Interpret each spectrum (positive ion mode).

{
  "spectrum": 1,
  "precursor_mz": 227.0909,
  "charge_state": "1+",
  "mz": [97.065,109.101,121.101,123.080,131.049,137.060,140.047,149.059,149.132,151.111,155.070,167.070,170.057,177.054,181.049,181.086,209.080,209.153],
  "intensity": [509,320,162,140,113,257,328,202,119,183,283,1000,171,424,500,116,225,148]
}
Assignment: The ion is C11H15O5+. Class: Organooxygen compounds. Elutes at 496 s.
Peak assignments: 209.080 = C11H13O4+ loss of H2O | 181.086 = C10H13O3+ loss of CH2O2 | 181.049 = C9H9O4+ loss of C2H6O | 177.054 = C10H9O3+ loss of CH6O2 | 170.057 = C8H10O4+• | 167.070 = C9H11O3+ loss of C2H4O2 | 155.070 = C8H11O3+ loss of C3H4O2 | 149.059 = C9H9O2+ loss of C2H6O3 | 140.047 = C7H8O3+• | 137.060 = C8H9O2+ loss of C3H6O3 | 131.049 = C9H7O+ loss of C2H8O4 | 123.080 = C8H11O+ loss of C3H4O4 | 121.101 = C9H13+ loss of C2H2O5 | 109.101 = C8H13+ loss of C3H2O5 | 97.065 = C6H9O+ loss of C5H6O4

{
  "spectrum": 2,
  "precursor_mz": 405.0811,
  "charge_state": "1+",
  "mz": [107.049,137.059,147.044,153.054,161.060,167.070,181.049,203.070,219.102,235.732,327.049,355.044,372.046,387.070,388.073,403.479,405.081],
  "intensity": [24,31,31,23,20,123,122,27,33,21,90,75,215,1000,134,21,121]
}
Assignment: Ion C19H17O10+, likely [M+H]+ of C19H16O10; structure open. Elutes at 496 s.
Peak assignments: 405.081 = C19H17O10+ (precursor) | 387.070 = C19H15O9+ loss of H2O | 372.046 = C18H12O9+• | 355.044 = C18H11O8+ loss of CH6O2 | 327.049 = C17H11O7+ loss of C2H6O3 | 181.049 = C9H9O4+ | 167.070 = C9H11O3+

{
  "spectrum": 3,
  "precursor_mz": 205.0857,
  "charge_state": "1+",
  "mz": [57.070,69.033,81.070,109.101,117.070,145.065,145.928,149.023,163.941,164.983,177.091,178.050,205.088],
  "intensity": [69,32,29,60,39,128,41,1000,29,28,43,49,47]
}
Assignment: The ion is C12H13O3+. Elutes at 497 s.
Peak assignments: 205.088 = C12H13O3+ (precursor) | 177.091 = C11H13O2+ loss of CO | 149.023 = C8H5O3+ loss of C4H8 | 145.065 = C10H9O+ loss of C2H4O2 | 57.070 = C4H9+ loss of C8H4O3

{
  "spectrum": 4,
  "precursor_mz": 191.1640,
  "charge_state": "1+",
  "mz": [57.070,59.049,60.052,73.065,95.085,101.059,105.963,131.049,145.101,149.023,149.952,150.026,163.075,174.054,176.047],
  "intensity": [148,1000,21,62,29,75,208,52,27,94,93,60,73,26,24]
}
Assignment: Ion C10H23O3+, likely [M+H]+ of C10H22O3; structure open. Class: Organooxygen compounds. Elutes at 497 s.
Ranked candidates for C10H22O3 [M+H]+: 20% 1-(1-butoxypropan-2-yloxy)propan-2-ol, CCCCOCC(C)OCC(C)O | 4% 2-(2-butoxypropoxy)propan-1-ol, CCCCOC(C)COC(C)CO | 76% something else
Peak assignments: 101.059 = C5H9O2+ loss of C5H14O | 73.065 = C4H9O+ loss of C6H14O2 | 59.049 = C3H7O+ loss of C7H16O2 | 57.070 = C4H9+ loss of C6H14O3

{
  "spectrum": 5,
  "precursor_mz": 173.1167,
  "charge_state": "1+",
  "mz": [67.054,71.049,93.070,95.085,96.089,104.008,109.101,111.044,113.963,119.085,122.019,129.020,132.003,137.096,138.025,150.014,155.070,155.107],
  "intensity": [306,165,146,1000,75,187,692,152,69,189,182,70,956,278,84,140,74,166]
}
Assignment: Ion C9H17O3+, likely [M+H]+ of C9H16O3; structure open. Elutes at 501 s.
Peak assignments: 155.107 = C9H15O2+ loss of H2O | 137.096 = C9H13O+ loss of 2 H2O | 119.085 = C9H11+ loss of 3 H2O | 111.044 = C6H7O2+ loss of C3H10O | 109.101 = C8H13+ loss of CH2O2 + H2O | 95.085 = C7H11+ loss of C2H6O3 | 93.070 = C7H9+ loss of C2H8O3 | 71.049 = C4H7O+ loss of C5H10O2 | 67.054 = C5H7+ loss of C4H10O3

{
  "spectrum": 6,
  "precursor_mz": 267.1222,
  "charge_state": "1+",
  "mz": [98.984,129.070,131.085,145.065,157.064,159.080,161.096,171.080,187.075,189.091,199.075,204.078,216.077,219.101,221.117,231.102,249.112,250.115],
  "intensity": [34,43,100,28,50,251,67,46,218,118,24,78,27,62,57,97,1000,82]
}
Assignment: Ion C14H19O5+, likely [M+H]+ of C14H18O5; structure open. Elutes at 501 s.
Peak assignments: 249.112 = C14H17O4+ loss of H2O | 231.102 = C14H15O3+ loss of 2 H2O | 221.117 = C13H17O3+ loss of CH2O2 | 219.101 = C13H15O3+ loss of CH4O2 | 189.091 = C12H13O2+ loss of C2H6O3 | 187.075 = C12H11O2+ loss of C2H8O3 | 171.080 = C12H11O+ loss of C2H8O4 | 161.096 = C11H13O+ loss of C3H6O4 | 159.080 = C11H11O+ loss of C3H8O4 | 157.064 = C11H9O+ loss of C3H10O4 | 131.085 = C10H11+ loss of C4H8O5 | 129.070 = C10H9+ loss of C4H10O5

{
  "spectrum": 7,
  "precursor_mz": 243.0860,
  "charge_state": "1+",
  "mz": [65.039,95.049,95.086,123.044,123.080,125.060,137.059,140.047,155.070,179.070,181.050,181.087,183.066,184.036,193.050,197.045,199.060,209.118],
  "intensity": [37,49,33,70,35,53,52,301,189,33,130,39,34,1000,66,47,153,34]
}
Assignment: Ion C11H15O6+, likely [M+H]+ of C11H14O6; structure open. Class: Benzene and substituted derivatives. Elutes at 502 s.
Ranked candidates for C11H14O6 [M+H]+: 9% syringylglycerol, COc1cc(C(=O)OCCO)cc(OC)c1O | 5% 4-(2-hydroxyethoxy)-3,5-dimethoxybenzoic acid, COc1cc(C(=O)O)cc(OC)c1OCCO | 3% 2,3-dihydroxy-1-(4-hydroxy-3,5-dimethoxyphenyl)propan-1-one, COc1cc(C(=O)C(O)CO)cc(OC)c1O | 83% something else
Peak assignments: 199.060 = C9H11O5+ loss of C2H4O | 197.045 = C9H9O5+ loss of C2H6O | 193.050 = C10H9O4+ loss of CH6O2 | 184.036 = C8H8O5+• | 181.050 = C9H9O4+ loss of C2H6O2 | 155.070 = C8H11O3+ loss of C3H4O3 | 140.047 = C7H8O3+• | 137.059 = C8H9O2+ loss of C3H6O4 | 125.060 = C7H9O2+ loss of C4H6O4 | 123.044 = C7H7O2+ loss of C4H8O4 | 95.049 = C6H7O+ loss of C5H8O5

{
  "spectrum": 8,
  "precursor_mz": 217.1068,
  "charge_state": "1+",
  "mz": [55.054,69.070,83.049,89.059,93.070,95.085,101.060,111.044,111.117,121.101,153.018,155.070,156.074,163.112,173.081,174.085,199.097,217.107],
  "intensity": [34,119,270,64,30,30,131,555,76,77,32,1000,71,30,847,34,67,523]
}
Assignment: The ion is C10H17O5+. Elutes at 505 s.
Peak assignments: 217.107 = C10H17O5+ (precursor) | 199.097 = C10H15O4+ loss of H2O | 173.081 = C8H13O4+ loss of C2H4O | 155.070 = C8H11O3+ loss of C2H6O2 | 121.101 = C9H13+ loss of CH4O5 | 111.117 = C8H15+ loss of C2H2O5 | 111.044 = C6H7O2+ loss of C4H10O3 | 101.060 = C5H9O2+ loss of C5H8O3 | 89.059 = C4H9O2+ loss of C6H8O3 | 83.049 = C5H7O+ loss of C5H10O4 | 69.070 = C5H9+ loss of C5H8O5

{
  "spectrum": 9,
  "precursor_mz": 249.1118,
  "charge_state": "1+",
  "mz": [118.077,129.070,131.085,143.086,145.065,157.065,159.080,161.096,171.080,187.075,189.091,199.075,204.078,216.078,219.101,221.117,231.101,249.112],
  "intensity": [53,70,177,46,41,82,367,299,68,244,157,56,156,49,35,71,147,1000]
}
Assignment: The ion is C14H17O4+. Elutes at 506 s.
Peak assignments: 249.112 = C14H17O4+ (precursor) | 231.101 = C14H15O3+ loss of H2O | 221.117 = C13H17O3+ loss of CO | 219.101 = C13H15O3+ loss of CH2O | 216.078 = C13H12O3+• | 204.078 = C12H12O3+• | 199.075 = C13H11O2+ loss of CH6O2 | 189.091 = C12H13O2+ loss of C2H4O2 | 187.075 = C12H11O2+ loss of C2H6O2 | 171.080 = C12H11O+ loss of C2H6O3 | 161.096 = C11H13O+ loss of C3H4O3 | 159.080 = C11H11O+ loss of C3H6O3 | 157.065 = C11H9O+ loss of C3H8O3 | 145.065 = C10H9O+ loss of C4H8O3 | 143.086 = C11H11+ loss of C3H6O4 | 131.085 = C10H11+ loss of C4H6O4 | 129.070 = C10H9+ loss of C4H8O4 | 118.077 = C9H10+•

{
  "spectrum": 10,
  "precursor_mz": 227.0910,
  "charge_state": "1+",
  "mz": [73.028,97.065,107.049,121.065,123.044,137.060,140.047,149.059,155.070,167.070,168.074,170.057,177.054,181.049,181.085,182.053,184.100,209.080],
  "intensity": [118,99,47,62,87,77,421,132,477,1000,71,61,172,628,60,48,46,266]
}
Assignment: The ion is C11H15O5+. Class: Organooxygen compounds. Elutes at 507 s.
Peak assignments: 209.080 = C11H13O4+ loss of H2O | 181.085 = C10H13O3+ loss of CH2O2 | 181.049 = C9H9O4+ loss of C2H6O | 177.054 = C10H9O3+ loss of CH6O2 | 167.070 = C9H11O3+ loss of C2H4O2 | 155.070 = C8H11O3+ loss of C3H4O2 | 149.059 = C9H9O2+ loss of C2H6O3 | 140.047 = C7H8O3+• | 137.060 = C8H9O2+ loss of C3H6O3 | 123.044 = C7H7O2+ loss of C4H8O3 | 121.065 = C8H9O+ loss of C3H6O4 | 107.049 = C7H7O+ loss of C4H8O4 | 97.065 = C6H9O+ loss of C5H6O4 | 73.028 = C3H5O2+ loss of C8H10O3

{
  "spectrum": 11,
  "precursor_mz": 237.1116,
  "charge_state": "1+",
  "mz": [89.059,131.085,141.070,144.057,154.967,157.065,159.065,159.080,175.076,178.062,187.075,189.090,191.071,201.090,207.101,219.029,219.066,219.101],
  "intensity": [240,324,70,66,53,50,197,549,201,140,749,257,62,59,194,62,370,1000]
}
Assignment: Ion C13H17O4+, likely [M+H]+ of C13H16O4; structure open. Elutes at 509 s.
Peak assignments: 219.101 = C13H15O3+ loss of H2O | 207.101 = C12H15O3+ loss of CH2O | 201.090 = C13H13O2+ loss of 2 H2O | 191.071 = C11H11O3+ loss of C2H6O | 189.090 = C12H13O2+ loss of CH4O2 | 187.075 = C12H11O2+ loss of CH6O2 | 178.062 = C10H10O3+• | 175.076 = C11H11O2+ loss of C2H6O2 | 159.080 = C11H11O+ loss of C2H6O3 | 159.065 = C7H11O4+ loss of C6H6 | 157.065 = C11H9O+ loss of C2H8O3 | 141.070 = C11H9+ loss of C2H8O4 | 131.085 = C10H11+ loss of C3H6O4 | 89.059 = C4H9O2+ loss of C9H8O2

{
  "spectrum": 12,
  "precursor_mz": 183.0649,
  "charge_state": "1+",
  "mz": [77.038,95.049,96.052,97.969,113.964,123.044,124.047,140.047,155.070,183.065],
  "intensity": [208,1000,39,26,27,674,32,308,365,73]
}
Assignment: Syringaldehyde, C9H10O4, [M+H]+, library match (level 2). SMILES COc1cc(C=O)cc(OC)c1O. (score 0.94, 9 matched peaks). Elutes at 511 s.
Peak assignments: 183.065 = C9H11O4+ (precursor) | 155.070 = C8H11O3+ loss of CO | 140.047 = C7H8O3+• | 123.044 = C7H7O2+ loss of C2H4O2 | 95.049 = C6H7O+ loss of C3H4O3 | 77.038 = C6H5+ phenyl

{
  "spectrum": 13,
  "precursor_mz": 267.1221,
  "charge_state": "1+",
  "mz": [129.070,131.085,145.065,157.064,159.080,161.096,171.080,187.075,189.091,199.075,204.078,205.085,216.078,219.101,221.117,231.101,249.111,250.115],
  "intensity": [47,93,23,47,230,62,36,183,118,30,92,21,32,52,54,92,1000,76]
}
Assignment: Ion C14H19O5+, likely [M+H]+ of C14H18O5; structure open. Elutes at 512 s.
Peak assignments: 249.111 = C14H17O4+ loss of H2O | 231.101 = C14H15O3+ loss of 2 H2O | 221.117 = C13H17O3+ loss of CH2O2 | 219.101 = C13H15O3+ loss of CH4O2 | 189.091 = C12H13O2+ loss of C2H6O3 | 187.075 = C12H11O2+ loss of C2H8O3 | 161.096 = C11H13O+ loss of C3H6O4 | 159.080 = C11H11O+ loss of C3H8O4 | 157.064 = C11H9O+ loss of C3H10O4 | 131.085 = C10H11+ loss of C4H8O5 | 129.070 = C10H9+ loss of C4H10O5

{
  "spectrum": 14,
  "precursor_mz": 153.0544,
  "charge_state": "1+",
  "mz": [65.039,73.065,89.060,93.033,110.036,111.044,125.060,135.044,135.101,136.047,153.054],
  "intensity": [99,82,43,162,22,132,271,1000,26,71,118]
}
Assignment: The ion is C8H9O3+. Elutes at 512 s.
Peak assignments: 153.054 = C8H9O3+ (precursor) | 135.044 = C8H7O2+ loss of H2O | 125.060 = C7H9O2+ loss of CO | 111.044 = C6H7O2+ loss of C2H2O | 93.033 = C6H5O+ loss of C2H4O2 | 65.039 = C5H5+ loss of C3H4O3

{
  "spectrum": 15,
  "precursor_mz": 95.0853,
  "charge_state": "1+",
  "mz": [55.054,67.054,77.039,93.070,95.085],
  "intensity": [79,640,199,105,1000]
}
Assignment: The ion is C7H11+. May be an in-source fragment. Elutes at 516 s.
Peak assignments: 95.085 = C7H11+ (precursor) | 67.054 = C5H7+ loss of C2H4 | 55.054 = C4H7+ loss of C3H4

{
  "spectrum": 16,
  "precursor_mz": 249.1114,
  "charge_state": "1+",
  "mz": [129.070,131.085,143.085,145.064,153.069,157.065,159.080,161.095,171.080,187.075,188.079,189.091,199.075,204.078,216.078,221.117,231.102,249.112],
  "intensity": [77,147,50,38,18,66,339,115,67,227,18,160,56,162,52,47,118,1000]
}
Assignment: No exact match. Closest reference: 1-[3-hydroxy-2-(2-hydroxypropan-2-yl)-2,3-dihydro-1-benzofuran-5-yl]ethanone, CC(=O)c1ccc2c(c1)C(O)C(C(C)(C)O)O2 ([M+H-H2O]+ 219.1016), shifted by +30.0106 (+CH2O). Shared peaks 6, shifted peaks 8. That gives C14H17O4+. The scaffold is a hypothesis. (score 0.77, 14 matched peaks). Elutes at 516 s.
Peak assignments: 249.112 = C14H17O4+ (precursor) | 231.102 = C14H15O3+ loss of H2O | 216.078 = C13H12O3+• | 204.078 = C12H12O3+• | 199.075 = C13H11O2+ loss of CH6O2 | 189.091 = C12H13O2+ loss of C2H4O2 | 187.075 = C12H11O2+ loss of C2H6O2 | 171.080 = C12H11O+ loss of C2H6O3 | 161.095 = C11H13O+ loss of C3H4O3 | 159.080 = C11H11O+ loss of C3H6O3 | 157.065 = C11H9O+ loss of C3H8O3 | 145.064 = C10H9O+ loss of C4H8O3 | 131.085 = C10H11+ loss of C4H6O4 | 129.070 = C10H9+ loss of C4H8O4

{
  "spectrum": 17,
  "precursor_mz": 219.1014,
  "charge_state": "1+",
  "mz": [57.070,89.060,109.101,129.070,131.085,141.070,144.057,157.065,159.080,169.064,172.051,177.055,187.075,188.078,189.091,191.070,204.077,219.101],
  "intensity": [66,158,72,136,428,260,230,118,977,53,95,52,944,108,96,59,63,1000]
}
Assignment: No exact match. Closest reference: Sinapyl alcohol, COc1cc(C=CCO)cc(OC)c1O ([M+H-H2O]+ 193.0859), shifted by +26.0157 (+C2H2). 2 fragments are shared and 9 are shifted. That gives C13H15O3+. Suggests C2H2 more (two carbons and a double bond). The link is tentative. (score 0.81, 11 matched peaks). Elutes at 518 s.
Peak assignments: 219.101 = C13H15O3+ (precursor) | 187.075 = C12H11O2+ loss of CH4O | 169.064 = C12H9O+ loss of CH6O2 | 159.080 = C11H11O+ loss of C2H4O2 | 157.065 = C11H9O+ loss of C2H6O2 | 144.057 = C10H8O+• | 141.070 = C11H9+ loss of C2H6O3 | 131.085 = C10H11+ loss of C3H4O3 | 129.070 = C10H9+ loss of C3H6O3

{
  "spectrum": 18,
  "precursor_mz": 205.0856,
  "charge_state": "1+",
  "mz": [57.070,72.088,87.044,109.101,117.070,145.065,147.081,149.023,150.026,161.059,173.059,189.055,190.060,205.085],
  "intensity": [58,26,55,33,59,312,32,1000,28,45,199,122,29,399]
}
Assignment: The ion is C12H13O3+. Elutes at 518 s.
Peak assignments: 205.085 = C12H13O3+ (precursor) | 189.055 = C11H9O3+ loss of CH4 | 173.059 = C11H9O2+ loss of CH4O | 161.059 = C10H9O2+ loss of C2H4O | 149.023 = C8H5O3+ loss of C4H8 | 145.065 = C10H9O+ loss of C2H4O2 | 117.070 = C9H9+ loss of C3H4O3 | 87.044 = C4H7O2+ loss of C8H6O | 57.070 = C4H9+ loss of C8H4O3

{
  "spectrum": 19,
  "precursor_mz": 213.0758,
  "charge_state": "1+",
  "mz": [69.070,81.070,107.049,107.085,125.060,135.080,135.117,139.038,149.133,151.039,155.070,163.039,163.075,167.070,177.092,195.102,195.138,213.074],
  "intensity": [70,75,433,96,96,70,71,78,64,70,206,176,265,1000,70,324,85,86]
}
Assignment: Ion C10H13O5+, likely [M+H]+ of C10H12O5; structure open. Elutes at 518 s.
Peak assignments: 213.074 = C10H13O5+ (precursor) | 167.070 = C9H11O3+ loss of CH2O2 | 163.039 = C9H7O3+ loss of CH6O2 | 155.070 = C8H11O3+ loss of C2H2O2 | 151.039 = C8H7O3+ loss of C2H6O2 | 139.038 = C7H7O3+ loss of C3H6O2 | 135.080 = C9H11O+ loss of CH2O4 | 125.060 = C7H9O2+ loss of C3H4O3 | 107.085 = C8H11+ loss of C2H2O5 | 107.049 = C7H7O+ loss of C3H6O4 | 81.070 = C6H9+ loss of C4H4O5 | 69.070 = C5H9+ loss of C5H4O5

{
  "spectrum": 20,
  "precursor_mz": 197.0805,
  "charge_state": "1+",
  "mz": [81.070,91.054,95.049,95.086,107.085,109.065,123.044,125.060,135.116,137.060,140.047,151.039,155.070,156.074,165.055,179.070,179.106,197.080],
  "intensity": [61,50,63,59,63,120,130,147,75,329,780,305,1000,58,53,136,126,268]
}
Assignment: The ion is C10H13O4+. Elutes at 519 s.
Peak assignments: 197.080 = C10H13O4+ (precursor) | 179.070 = C10H11O3+ loss of H2O | 165.055 = C9H9O3+ loss of CH4O | 155.070 = C8H11O3+ loss of C2H2O | 151.039 = C8H7O3+ loss of C2H6O | 140.047 = C7H8O3+• | 137.060 = C8H9O2+ loss of C2H4O2 | 125.060 = C7H9O2+ loss of C3H4O2 | 123.044 = C7H7O2+ loss of C3H6O2 | 109.065 = C7H9O+ loss of C3H4O3 | 107.085 = C8H11+ loss of C2H2O4 | 95.086 = C7H11+ loss of C3H2O4 | 95.049 = C6H7O+ loss of C4H6O3 | 91.054 = C7H7+ loss of C3H6O4 | 81.070 = C6H9+ loss of C4H4O4

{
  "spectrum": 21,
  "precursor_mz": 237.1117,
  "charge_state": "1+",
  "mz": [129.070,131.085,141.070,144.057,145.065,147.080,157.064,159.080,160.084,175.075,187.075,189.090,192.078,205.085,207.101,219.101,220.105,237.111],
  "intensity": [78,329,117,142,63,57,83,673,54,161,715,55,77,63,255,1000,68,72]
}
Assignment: The ion is C13H17O4+. Elutes at 519 s.
Peak assignments: 237.111 = C13H17O4+ (precursor) | 219.101 = C13H15O3+ loss of H2O | 207.101 = C12H15O3+ loss of CH2O | 205.085 = C12H13O3+ loss of CH4O | 189.090 = C12H13O2+ loss of CH4O2 | 187.075 = C12H11O2+ loss of CH6O2 | 175.075 = C11H11O2+ loss of C2H6O2 | 159.080 = C11H11O+ loss of C2H6O3 | 157.064 = C11H9O+ loss of C2H8O3 | 147.080 = C10H11O+ loss of C3H6O3 | 145.065 = C10H9O+ loss of C3H8O3 | 144.057 = C10H8O+• | 141.070 = C11H9+ loss of C2H8O4 | 131.085 = C10H11+ loss of C3H6O4 | 129.070 = C10H9+ loss of C3H8O4

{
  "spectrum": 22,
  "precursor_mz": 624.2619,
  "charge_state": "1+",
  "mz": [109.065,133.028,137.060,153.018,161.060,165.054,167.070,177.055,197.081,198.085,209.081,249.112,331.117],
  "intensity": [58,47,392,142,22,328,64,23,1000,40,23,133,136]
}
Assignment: Ion C30H42NO13+, likely [M+NH4]+ of C30H38O13; structure open. Class: Dibenzylbutane lignans. Elutes at 520 s.
Peak assignments: 331.117 = C18H19O6+ | 249.112 = C14H17O4+ | 197.081 = C10H13O4+ | 167.070 = C9H11O3+ | 165.054 = C9H9O3+ | 153.018 = C7H5O4+ | 137.060 = C8H9O2+ | 133.028 = C8H5O2+ | 109.065 = C7H9O+

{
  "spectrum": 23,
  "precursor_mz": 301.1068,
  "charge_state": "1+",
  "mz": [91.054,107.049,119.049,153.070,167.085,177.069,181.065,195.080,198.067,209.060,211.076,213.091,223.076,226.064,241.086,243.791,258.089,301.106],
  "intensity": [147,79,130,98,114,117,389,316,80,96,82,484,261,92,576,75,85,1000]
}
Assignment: Ion C17H17O5+, likely [M+H]+ of C17H16O5; structure open. Elutes at 520 s.
Peak assignments: 301.106 = C17H17O5+ (precursor) | 258.089 = C15H14O4+• | 241.086 = C15H13O3+ loss of C2H4O2 | 223.076 = C15H11O2+ loss of C2H6O3 | 213.091 = C14H13O2+ loss of C3H4O3 | 209.060 = C14H9O2+ loss of C3H8O3 | 198.067 = C13H10O2+• | 195.080 = C14H11O+ loss of C3H6O4 | 181.065 = C13H9O+ loss of C4H8O4 | 177.069 = C14H9+ loss of C3H8O5 | 167.085 = C13H11+ loss of C4H6O5 | 153.070 = C12H9+ loss of C5H8O5 | 119.049 = C8H7O+ loss of C9H10O4 | 107.049 = C7H7O+ loss of C10H10O4 | 91.054 = C7H7+

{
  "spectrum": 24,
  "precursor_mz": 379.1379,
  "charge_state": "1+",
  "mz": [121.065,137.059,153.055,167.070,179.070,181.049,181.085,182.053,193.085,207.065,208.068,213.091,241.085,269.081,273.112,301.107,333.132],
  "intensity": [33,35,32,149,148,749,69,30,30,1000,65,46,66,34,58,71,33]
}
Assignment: The ion is C19H23O8+. Elutes at 521 s.
Peak assignments: 301.107 = C17H17O5+ loss of C2H6O3 | 273.112 = C16H17O4+ loss of C3H6O4 | 241.085 = C15H13O3+ loss of C4H10O5 | 213.091 = C14H13O2+ loss of C5H10O6 | 207.065 = C11H11O4+ loss of C8H12O4 | 181.085 = C10H13O3+ loss of C9H10O5 | 181.049 = C9H9O4+ loss of C10H14O4 | 179.070 = C10H11O3+ | 167.070 = C9H11O3+

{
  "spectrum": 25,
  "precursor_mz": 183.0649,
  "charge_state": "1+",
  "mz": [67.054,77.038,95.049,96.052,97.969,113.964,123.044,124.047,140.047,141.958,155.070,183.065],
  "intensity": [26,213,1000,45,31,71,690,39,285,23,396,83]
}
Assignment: [M+H]+, C9H10O4, c1(C=O)cc(OC)c(O)c(OC)c1, Syringaldehyde [level 2]. (Benzenoids / Phenols). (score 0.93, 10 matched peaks). Elutes at 522 s.
Peak assignments: 183.065 = C9H11O4+ (precursor) | 155.070 = C8H11O3+ loss of CO | 140.047 = C7H8O3+• | 123.044 = C7H7O2+ loss of C2H4O2 | 95.049 = C6H7O+ loss of C3H4O3 | 77.038 = C6H5+ phenyl | 67.054 = C5H7+ loss of C4H4O4

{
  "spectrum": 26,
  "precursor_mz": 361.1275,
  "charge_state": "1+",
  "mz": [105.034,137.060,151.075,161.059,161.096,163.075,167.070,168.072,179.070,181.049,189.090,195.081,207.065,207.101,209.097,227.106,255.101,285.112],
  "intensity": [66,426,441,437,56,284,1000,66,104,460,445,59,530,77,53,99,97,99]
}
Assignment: The ion is C19H21O7+. Elutes at 522 s.
Peak assignments: 285.112 = C17H17O4+ loss of C2H4O3 | 255.101 = C16H15O3+ loss of C3H6O4 | 227.106 = C15H15O2+ loss of C4H6O5 | 207.101 = C12H15O3+ loss of C7H6O4 | 207.065 = C11H11O4+ loss of C8H10O3 | 195.081 = C14H11O+ loss of C5H10O6 | 189.090 = C12H13O2+ loss of C7H8O5 | 181.049 = C9H9O4+ loss of C10H12O3 | 179.070 = C10H11O3+ loss of C9H10O4 | 167.070 = C9H11O3+ loss of C10H10O4 | 163.075 = C10H11O2+ loss of C9H10O5 | 161.096 = C11H13O+ | 161.059 = C10H9O2+ | 151.075 = C9H11O2+ | 137.060 = C8H9O2+ | 105.034 = C7H5O+

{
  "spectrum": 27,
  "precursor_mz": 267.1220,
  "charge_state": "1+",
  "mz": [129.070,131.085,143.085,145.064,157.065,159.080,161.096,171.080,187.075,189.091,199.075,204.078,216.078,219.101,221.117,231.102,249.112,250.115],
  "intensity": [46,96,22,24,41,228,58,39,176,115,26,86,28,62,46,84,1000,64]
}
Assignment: Ion C14H19O5+, likely [M+H]+ of C14H18O5; structure open. Elutes at 522 s.
Peak assignments: 249.112 = C14H17O4+ loss of H2O | 231.102 = C14H15O3+ loss of 2 H2O | 221.117 = C13H17O3+ loss of CH2O2 | 219.101 = C13H15O3+ loss of CH4O2 | 189.091 = C12H13O2+ loss of C2H6O3 | 187.075 = C12H11O2+ loss of C2H8O3 | 161.096 = C11H13O+ loss of C3H6O4 | 159.080 = C11H11O+ loss of C3H8O4 | 157.065 = C11H9O+ loss of C3H10O4 | 131.085 = C10H11+ loss of C4H8O5 | 129.070 = C10H9+ loss of C4H10O5

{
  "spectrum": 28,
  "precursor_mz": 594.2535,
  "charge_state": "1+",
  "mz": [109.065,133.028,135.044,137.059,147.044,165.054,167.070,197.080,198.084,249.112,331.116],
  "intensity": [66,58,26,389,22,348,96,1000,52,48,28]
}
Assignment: Ion C29H40NO12+, likely [M+NH4]+ of C29H36O12; structure open. Class: Dibenzylbutane lignans. Elutes at 523 s.
Peak assignments: 249.112 = C14H17O4+ | 197.080 = C10H13O4+ | 167.070 = C9H11O3+ | 165.054 = C9H9O3+ | 137.059 = C8H9O2+ | 133.028 = C8H5O2+ | 109.065 = C7H9O+

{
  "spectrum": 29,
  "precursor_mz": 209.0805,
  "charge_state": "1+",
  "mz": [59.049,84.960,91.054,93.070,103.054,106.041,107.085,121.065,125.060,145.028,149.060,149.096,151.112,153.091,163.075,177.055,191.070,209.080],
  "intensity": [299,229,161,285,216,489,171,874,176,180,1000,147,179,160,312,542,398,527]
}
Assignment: The ion is C11H13O4+. Elutes at 523 s.
Peak assignments: 209.080 = C11H13O4+ (precursor) | 191.070 = C11H11O3+ loss of H2O | 177.055 = C10H9O3+ loss of CH4O | 163.075 = C10H11O2+ loss of CH2O2 | 153.091 = C9H13O2+ loss of C2O2 | 149.060 = C9H9O2+ loss of C2H4O2 | 145.028 = C9H5O2+ loss of C2H8O2 | 125.060 = C7H9O2+ loss of C4H4O2 | 121.065 = C8H9O+ loss of C3H4O3 | 107.085 = C8H11+ loss of C3H2O4 | 106.041 = C7H6O+• | 103.054 = C8H7+ loss of C3H6O4 | 93.070 = C7H9+ loss of C4H4O4 | 91.054 = C7H7+ loss of C4H6O4 | 59.049 = C3H7O+ loss of C8H6O3

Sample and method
Listed for the study as a whole: Bacteria, Fungi
Mass spectrometer: Q Exactive Plus
Preparation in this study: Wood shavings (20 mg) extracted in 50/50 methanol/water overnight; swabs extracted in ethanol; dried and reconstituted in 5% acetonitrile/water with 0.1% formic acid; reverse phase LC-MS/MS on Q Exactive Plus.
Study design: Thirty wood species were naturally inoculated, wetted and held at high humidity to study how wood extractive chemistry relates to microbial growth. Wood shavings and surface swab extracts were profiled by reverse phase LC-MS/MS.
Material: wood shavings extract
Method: reverse phase LC-MS/MS, Q Exactive Plus
Extract: 50% methanol soak
Project: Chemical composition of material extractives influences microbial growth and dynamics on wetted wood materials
